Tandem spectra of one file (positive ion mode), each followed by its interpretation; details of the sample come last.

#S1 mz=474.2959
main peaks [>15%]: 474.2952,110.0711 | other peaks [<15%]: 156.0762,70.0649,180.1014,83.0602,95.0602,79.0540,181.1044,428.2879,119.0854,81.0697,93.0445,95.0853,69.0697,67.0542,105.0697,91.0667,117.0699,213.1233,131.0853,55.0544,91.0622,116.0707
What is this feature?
Composition C26H40N3O5+; not identified further. Confidence 0.97. It comes off at 298 s.
Peak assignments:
474.2952 precursor
213.1233 C10H17N2O3+
180.1014 C10H14NO2+
156.0762 C6H10N3O2+
131.0853 C10H11+
119.0854 C9H11+
117.0699 C9H9+
116.0707 C5H10NO2+
110.0711 C5H8N3+
105.0697 C8H9+
95.0853 C7H11+
95.0602 C5H7N2+
93.0445 C5H5N2+
83.0602 C4H7N2+
81.0697 C6H9+
79.0540 C6H7+
70.0649 C4H8N+
69.0697 C5H9+
67.0542 C5H7+
55.0544 C4H7+

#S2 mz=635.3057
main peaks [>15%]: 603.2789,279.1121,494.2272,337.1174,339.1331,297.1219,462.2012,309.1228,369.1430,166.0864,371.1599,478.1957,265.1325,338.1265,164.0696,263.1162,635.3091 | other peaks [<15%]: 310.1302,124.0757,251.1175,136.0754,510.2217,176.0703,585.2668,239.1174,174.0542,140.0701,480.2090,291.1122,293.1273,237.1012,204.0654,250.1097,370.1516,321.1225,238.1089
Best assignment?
C34H43N4O8+; most likely C34H42N4O8 as [M+H]+. No structure assigned. Confidence 0.95. It comes off at 299 s.
Peak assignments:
635.3091 precursor
603.2789 C33H39N4O7+
510.2217 C27H32N3O7+
494.2272 C27H32N3O6+
478.1957 C26H28N3O6+
462.2012 C26H28N3O5+
371.1599 C20H23N2O5+
369.1430 C20H21N2O5+
339.1331 C19H19N2O4+
338.1265 C19H18N2O4+•
337.1174 C19H17N2O4+
321.1225 C19H17N2O3+
310.1302 C18H18N2O3+•
309.1228 C18H17N2O3+
297.1219 C17H17N2O3+
293.1273 C18H17N2O2+
291.1122 C18H15N2O2+
279.1121 C17H15N2O2+
265.1325 C17H17N2O+
251.1175 C16H15N2O+
239.1174 C15H15N2O+
237.1012 C15H13N2O+
204.0654 C11H10NO3+
176.0703 C10H10NO2+
174.0542 C10H8NO2+
166.0864 C9H12NO2+
164.0696 C9H10NO2+
140.0701 C7H10NO2+
136.0754 C8H10NO+
124.0757 C7H10NO+
Ranked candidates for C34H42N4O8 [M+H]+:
CCC1=C(C)C(=O)NC1Cc1[nH]c2c(c1C)C(=O)C(C(=O)OC)C2c1[nH]c(CC2NC(=O)C(CCO)=C2C)c(C)c1CCC(=O)O (in silico) (7%)
C=CC1=C(C)C(Cc2[nH]c(C3c4[nH]c(CC5NC(=O)C(C)C5CCO)c(C)c4C(=O)C3C(=O)OC)c(CCC(=O)O)c2C)NC1=O (in silico) (3%)
none of these (90%)

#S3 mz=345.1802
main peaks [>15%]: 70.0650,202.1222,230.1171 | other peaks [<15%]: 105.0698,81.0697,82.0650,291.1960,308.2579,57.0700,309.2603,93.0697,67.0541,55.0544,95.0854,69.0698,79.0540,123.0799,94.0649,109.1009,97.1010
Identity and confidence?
C19H25N2O4+; most likely C19H24N2O4 as [M+H]+. No structure assigned. Confidence 0.90. It comes off at 300 s.
Peak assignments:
230.1171 C14H16NO2+
202.1222 C13H16NO+
123.0799 C8H11O+
109.1009 C8H13+
105.0698 C8H9+
97.1010 C7H13+
95.0854 C7H11+
94.0649 C6H8N+
93.0697 C7H9+
82.0650 C5H8N+
81.0697 C6H9+
79.0540 C6H7+
70.0650 C4H8N+
69.0698 C5H9+
67.0541 C5H7+
57.0700 C4H9+
55.0544 C4H7+
Ranked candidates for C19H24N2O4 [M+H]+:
O=C(O)C1CCCN1C(=O)C1CCCN1C(=O)CCc1ccccc1 (in silico) (15%)
none of these (85%)

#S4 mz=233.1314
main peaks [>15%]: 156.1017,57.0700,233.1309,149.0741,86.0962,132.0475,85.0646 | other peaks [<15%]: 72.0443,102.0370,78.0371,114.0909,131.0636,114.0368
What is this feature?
Composition C10H21N2O2S+; not identified further. Confidence 1.00. It comes off at 303 s.
Peak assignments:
233.1309 precursor
156.1017 C8H14NO2+
149.0741 C5H13N2OS+
132.0475 C5H10NOS+
131.0636 C5H11N2S+
114.0909 C6H12NO+
114.0368 C5H8NS+
102.0370 C4H8NS+
86.0962 C5H12N+
85.0646 C5H9O+
78.0371 C2H8NS+
72.0443 C3H6NO+
57.0700 C4H9+

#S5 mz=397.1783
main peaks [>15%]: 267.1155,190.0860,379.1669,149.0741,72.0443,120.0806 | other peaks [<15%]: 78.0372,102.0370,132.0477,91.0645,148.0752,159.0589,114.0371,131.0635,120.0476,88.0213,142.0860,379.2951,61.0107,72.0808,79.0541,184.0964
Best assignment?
C19H29N2O5S+; most likely C19H28N2O5S as [M+H]+. No structure assigned. Confidence 1.00. It comes off at 304 s.
Peak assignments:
379.1669 C19H27N2O4S+
267.1155 C13H19N2O2S+
190.0860 C11H12NO2+
184.0964 C9H14NO3+
159.0589 C6H11N2OS+
149.0741 C5H13N2OS+
148.0752 C9H10NO+
142.0860 C7H12NO2+
132.0477 C5H10NOS+
131.0635 C5H11N2S+
120.0806 C8H10N+
120.0476 C4H10NOS+
114.0371 C5H8NS+
102.0370 C4H8NS+
88.0213 C3H6NS+
79.0541 C6H7+
78.0372 C2H8NS+
72.0808 C4H10N+
72.0443 C3H6NO+
61.0107 C2H5S+
Ranked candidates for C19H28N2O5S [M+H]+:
CC(C)(CO)C(O)C(=O)NCCC(=O)NCCSC(=O)Cc1ccccc1 (in silico) (24%)
none of these (76%)

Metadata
Sample origin: Mus musculus
Mass spectrometer: Q Exactive
Extract: 70% methanol
Material: feces
Genotype: wild type
Data set: BAAT knockout mouse metabolome
Accession: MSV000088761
